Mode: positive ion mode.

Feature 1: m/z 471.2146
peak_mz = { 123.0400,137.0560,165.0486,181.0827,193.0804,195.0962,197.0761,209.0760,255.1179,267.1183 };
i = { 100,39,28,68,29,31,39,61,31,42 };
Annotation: Unknown. Eluted at 10.9 min.

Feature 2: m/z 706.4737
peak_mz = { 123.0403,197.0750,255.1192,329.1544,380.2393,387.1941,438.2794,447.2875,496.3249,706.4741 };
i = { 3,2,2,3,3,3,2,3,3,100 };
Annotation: Unknown. Eluted at 11.0 min.

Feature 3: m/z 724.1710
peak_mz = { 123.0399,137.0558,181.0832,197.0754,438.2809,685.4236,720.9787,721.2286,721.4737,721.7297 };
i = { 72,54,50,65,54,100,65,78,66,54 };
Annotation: No confident match or formula. Eluted at 11.4 min.

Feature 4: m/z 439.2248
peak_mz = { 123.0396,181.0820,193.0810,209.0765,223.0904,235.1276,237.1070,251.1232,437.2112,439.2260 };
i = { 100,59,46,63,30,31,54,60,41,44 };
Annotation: Not annotated. Eluted at 11.5 min.

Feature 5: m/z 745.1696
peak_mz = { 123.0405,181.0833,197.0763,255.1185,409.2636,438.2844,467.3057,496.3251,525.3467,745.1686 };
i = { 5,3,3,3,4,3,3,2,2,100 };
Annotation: Unknown. Eluted at 11.5 min.

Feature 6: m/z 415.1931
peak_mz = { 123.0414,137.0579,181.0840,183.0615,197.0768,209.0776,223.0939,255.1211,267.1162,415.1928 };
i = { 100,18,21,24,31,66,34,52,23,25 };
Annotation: Not annotated. Eluted at 12.0 min.

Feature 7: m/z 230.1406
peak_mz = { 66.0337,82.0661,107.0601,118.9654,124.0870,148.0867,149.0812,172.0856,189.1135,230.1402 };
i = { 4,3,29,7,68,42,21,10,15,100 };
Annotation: Assigned ions: 148.0867 C8H10N3+, 124.0870 C6H10N3+, 107.0601 C6H7N2+. Composition C12H16N5+; not identified further. Class: Diazines. Eluted at 12.2 min.

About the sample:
Source: Mus musculus
Mass spectrometer: maXis
Preparation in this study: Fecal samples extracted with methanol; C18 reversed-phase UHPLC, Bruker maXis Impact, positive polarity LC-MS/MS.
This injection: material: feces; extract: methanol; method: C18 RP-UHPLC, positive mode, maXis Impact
Study: SEED Mouse Fecal
Keywords: mouse, fecal, SEED
